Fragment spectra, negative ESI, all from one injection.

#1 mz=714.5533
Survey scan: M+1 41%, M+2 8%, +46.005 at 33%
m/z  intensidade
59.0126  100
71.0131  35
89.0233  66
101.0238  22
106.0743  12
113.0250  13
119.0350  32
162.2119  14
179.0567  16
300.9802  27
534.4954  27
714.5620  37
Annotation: C40H76NO9-; most likely C40H77NO9 as [M-H]-. No structure assigned. Confidence 0.91. Retention time: 493 s. Energy setting: 40.
Peak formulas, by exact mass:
59.0126 C2H3O2-
71.0131 C3H3O2-
89.0233 C3H5O3-
101.0238 C4H5O3-
119.0350 C4H7O4-
179.0567 C9H9NO3-•

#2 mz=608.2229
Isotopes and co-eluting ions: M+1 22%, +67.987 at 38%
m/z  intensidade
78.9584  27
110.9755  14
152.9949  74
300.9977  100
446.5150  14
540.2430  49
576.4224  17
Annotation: Unknown. Retention time: 507 s. Energy setting: 40.

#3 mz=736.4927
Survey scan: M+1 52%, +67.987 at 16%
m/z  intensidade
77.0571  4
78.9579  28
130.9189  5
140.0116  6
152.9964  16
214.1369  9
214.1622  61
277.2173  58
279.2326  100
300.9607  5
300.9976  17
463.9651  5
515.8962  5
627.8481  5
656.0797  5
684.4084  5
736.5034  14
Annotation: [M-H]- of PE 18:2_18:3, C41H72NO8P (rule-based lipid annotation). Retention time: 524 s. Energy setting: 40.
Peak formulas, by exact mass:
78.9579 O3P-
140.0116 C2H7NO4P-

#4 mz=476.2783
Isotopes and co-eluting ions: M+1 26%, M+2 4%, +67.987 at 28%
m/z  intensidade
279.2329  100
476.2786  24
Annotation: Level 3: LPE 18:2 | C23H44NO7P | [M-H]-. Retention time: 525 s. Energy setting: 40.

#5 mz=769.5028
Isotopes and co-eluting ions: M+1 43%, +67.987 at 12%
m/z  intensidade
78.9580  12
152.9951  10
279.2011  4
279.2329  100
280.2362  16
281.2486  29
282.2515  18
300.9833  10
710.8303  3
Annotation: Fragments are those of a phosphatidylglycerol (or its isomer BMP). Mass fits PG 18:2_18:2, C42H75O10P, as [M-H]-. Retention time: 528 s. Energy setting: 40.
Peak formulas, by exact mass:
78.9580 O3P-
152.9951 C3H6O5P-

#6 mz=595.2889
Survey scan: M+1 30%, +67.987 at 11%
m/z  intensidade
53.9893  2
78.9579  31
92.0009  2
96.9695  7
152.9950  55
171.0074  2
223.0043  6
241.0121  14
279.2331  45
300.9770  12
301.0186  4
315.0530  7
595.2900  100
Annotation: Lipid LPI 18:2 (C27H49O12P, [M-H]-), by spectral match. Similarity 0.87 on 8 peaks. Retention time: 541 s. Energy setting: 40.
Peak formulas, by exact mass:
78.9579 O3P-
96.9695 H2O4P-
152.9950 C3H6O5P-
595.2900 C27H48O12P- (precursor)

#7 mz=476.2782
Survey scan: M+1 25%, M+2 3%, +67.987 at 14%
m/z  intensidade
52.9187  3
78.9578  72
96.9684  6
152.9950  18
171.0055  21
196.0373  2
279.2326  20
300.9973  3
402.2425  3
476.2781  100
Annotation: lysophosphatidylethanolamine; LPE 18:2; C23H44NO7P; [M-H]-. Retention time: 546 s. Energy setting: 40.
Peak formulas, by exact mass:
78.9578 O3P-
96.9684 H2O4P-
152.9950 C3H6O5P-
171.0055 C3H8O6P-
476.2781 C23H43NO7P- (precursor)

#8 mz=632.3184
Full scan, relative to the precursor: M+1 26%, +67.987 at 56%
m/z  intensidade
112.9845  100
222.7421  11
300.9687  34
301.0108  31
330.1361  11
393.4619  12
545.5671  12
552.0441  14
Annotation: Ion formula C28H52NNaO11P-; adduct and structure open. Another ion of the same compound would help confirm this. Confidence 0.98. Retention time: 547 s. Energy setting: 40.
Peak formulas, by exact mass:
112.9845 C2H2NaO4-

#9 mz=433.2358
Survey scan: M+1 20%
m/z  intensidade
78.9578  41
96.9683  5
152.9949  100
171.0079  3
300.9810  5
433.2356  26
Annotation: C21H38O7P-; most likely C21H39O7P as [M-H]-. No structure assigned. Confidence 1.00. Retention time: 552 s. Energy setting: 40.
Peak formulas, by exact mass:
78.9578 O3P-
96.9683 H2O4P-
152.9949 C3H6O5P-
433.2356 C21H38O7P- (precursor)

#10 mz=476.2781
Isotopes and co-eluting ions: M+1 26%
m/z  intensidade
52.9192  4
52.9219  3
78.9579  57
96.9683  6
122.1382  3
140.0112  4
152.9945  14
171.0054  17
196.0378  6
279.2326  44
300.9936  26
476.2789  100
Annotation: LPE 18:2, C23H44NO7P, [M-H]-; lysophosphatidylethanolamine by its class-specific fragments. Retention time: 556 s. Energy setting: 40.
Peak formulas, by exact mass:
78.9579 O3P-
96.9683 H2O4P-
140.0112 C2H7NO4P-
152.9945 C3H6O5P-
171.0054 C3H8O6P-
476.2789 C23H43NO7P- (precursor)

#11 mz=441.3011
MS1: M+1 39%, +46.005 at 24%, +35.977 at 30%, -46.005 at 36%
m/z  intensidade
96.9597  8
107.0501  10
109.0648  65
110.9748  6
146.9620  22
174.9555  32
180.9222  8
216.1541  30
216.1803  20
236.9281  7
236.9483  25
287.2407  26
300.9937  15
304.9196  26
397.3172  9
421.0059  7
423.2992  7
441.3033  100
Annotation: No confident match or formula. Retention time: 560 s. Energy setting: 40.

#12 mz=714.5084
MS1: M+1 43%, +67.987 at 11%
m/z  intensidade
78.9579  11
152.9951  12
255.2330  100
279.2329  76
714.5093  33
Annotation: Level 3: PE 16:0_18:2 | C39H74NO8P | [M-H]-. Retention time: 575 s. Energy setting: 40.
Peak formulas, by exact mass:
78.9579 O3P-
152.9951 C3H6O5P-
714.5093 C39H73NO8P- (precursor)

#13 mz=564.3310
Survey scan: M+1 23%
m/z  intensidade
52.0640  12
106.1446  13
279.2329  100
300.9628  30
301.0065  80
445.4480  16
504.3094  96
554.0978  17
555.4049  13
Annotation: Level 3: LPC 18:2 | C26H50NO7P | [M+HCOO]-. Retention time: 594 s. Energy setting: 40.

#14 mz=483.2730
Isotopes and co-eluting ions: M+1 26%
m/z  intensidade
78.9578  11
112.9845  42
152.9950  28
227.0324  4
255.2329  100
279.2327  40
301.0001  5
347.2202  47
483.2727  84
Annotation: lysophosphatidylglycerol; LPG 16:0; C22H45O9P; [M-H]-. Retention time: 597 s. Energy setting: 40.
Peak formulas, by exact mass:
78.9578 O3P-
152.9950 C3H6O5P-
347.2202 C21H31O4- (loss of CH13O5P)
483.2727 C22H44O9P- (precursor)

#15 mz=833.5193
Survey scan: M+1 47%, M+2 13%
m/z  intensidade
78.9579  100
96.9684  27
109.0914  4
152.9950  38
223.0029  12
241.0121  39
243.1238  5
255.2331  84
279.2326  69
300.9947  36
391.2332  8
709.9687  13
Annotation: C43H78O13P-; most likely C43H79O13P as [M-H]-. No structure assigned. Confidence 0.97. Retention time: 639 s. Energy setting: 40.
Peak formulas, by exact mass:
78.9579 O3P-
96.9684 H2O4P-
152.9950 C3H6O5P-
300.9947 C7H10O11P-

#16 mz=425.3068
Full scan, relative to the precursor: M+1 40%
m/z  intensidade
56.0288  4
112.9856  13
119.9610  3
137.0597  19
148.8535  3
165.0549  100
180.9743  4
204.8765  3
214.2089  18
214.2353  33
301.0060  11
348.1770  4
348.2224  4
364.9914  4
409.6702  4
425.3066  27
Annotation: C28H41O3-; most likely C28H42O3 as [M-H]-. No structure assigned. Confidence 0.90. Retention time: 641 s. Energy setting: 40.
Possible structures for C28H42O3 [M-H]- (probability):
10% CC(C)=CCCC(C)=CCCC(C)=CCCC1(C)CCc2c(C)c(C)c(O)c(O)c2O1
7% CC(C)=CCCC(C)=CCCC(C)=CCCC1(C)CCc2c(CO)c(O)cc(C)c2O1
6% CC(C)=CCCC(C)=CCCC(C)=CCCC1(C)CCc2cc(O)c(CO)c(C)c2O1
5% CC(C)=CCCC(C)=CCCC(C)=CCCC1(C)CC(O)c2cc(O)c(C)c(C)c2O1
72% not listed
Peak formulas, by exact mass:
137.0597 C8H9O2-
165.0549 C9H9O3-
425.3066 C28H41O3- (precursor)

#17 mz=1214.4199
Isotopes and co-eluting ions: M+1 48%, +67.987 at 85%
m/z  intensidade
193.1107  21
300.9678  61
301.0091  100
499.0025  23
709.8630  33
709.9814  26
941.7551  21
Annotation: Not annotated. Retention time: 651 s. Energy setting: 40.

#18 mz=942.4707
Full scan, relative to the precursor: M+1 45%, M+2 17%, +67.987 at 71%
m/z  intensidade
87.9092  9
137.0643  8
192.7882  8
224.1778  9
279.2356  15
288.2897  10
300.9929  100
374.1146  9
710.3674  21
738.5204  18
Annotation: No confident match or formula. Retention time: 656 s. Energy setting: 40.

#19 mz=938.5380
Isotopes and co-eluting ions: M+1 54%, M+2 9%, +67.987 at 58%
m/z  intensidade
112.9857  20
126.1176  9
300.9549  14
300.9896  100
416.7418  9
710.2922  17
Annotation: No confident match or formula. Retention time: 678 s. Energy setting: 40.

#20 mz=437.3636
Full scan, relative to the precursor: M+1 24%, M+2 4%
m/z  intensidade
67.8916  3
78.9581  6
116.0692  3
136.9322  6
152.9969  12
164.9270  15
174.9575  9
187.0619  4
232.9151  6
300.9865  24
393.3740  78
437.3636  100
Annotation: Not annotated. Retention time: 680 s. Energy setting: 40.

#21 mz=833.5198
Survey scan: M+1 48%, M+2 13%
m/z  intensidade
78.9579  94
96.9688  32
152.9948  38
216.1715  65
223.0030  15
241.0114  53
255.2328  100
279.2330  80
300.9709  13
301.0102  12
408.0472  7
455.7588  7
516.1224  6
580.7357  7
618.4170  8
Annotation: Lipid: PI 16:0_18:2 (C43H79O13P, [M-H]-). Retention time: 693 s. Energy setting: 40.
Peak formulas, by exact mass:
78.9579 O3P-
96.9688 H2O4P-
152.9948 C3H6O5P-
301.0102 C11H10O8P-

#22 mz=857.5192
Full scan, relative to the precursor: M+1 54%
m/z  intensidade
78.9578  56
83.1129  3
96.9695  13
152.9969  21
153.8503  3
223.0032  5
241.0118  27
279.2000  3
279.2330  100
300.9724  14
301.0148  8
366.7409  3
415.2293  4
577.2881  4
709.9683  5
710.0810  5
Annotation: Fragments are those of a phosphatidylinositol. Mass fits PI 18:2_18:2, C45H79O13P, as [M-H]-. Chain lengths come from the fragments; sn-positions and double-bond positions are open. Retention time: 695 s. Energy setting: 40.
Peak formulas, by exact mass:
78.9578 O3P-
96.9695 H2O4P-
300.9724 C10H6O9P-
301.0148 C4H14O13P-
415.2293 C21H35O8-

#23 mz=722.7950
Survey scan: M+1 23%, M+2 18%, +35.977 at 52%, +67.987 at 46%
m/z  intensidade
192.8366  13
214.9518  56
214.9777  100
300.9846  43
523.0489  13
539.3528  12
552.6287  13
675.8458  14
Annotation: Not annotated. Retention time: 699 s. Energy setting: 40.

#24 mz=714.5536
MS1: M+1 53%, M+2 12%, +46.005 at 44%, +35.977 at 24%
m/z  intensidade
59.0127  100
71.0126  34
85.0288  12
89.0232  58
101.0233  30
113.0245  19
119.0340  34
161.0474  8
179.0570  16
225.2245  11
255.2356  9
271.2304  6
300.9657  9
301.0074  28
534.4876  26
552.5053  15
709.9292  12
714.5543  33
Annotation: C40H76NO9-; most likely C40H77NO9 as [M-H]-. No structure assigned. Confidence 0.91. Retention time: 711 s. Energy setting: 40.
Peak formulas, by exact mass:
59.0127 C2H3O2-
71.0126 C3H3O2-
85.0288 C4H5O2-
89.0232 C3H5O3-
101.0233 C4H5O3-
113.0245 C5H5O3-
119.0340 C4H7O4-
179.0570 C9H9NO3-•
534.4876 C34H64NO3- (loss of C6H12O6)
714.5543 C40H76NO9- (precursor)

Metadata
Source: Triticum aestivum
Instrument: Thermo Q Exactive HF-X Orbitrap
This injection: strain: Zhengmai 7698; extract: 80% methanol; method: negative polarity, C18; material: grain; sample source: wheat grains; chromatography: Reversed phase; Thermo Hypersil GOLD C18 (100 x 2.1mm, 1.9um)
Title: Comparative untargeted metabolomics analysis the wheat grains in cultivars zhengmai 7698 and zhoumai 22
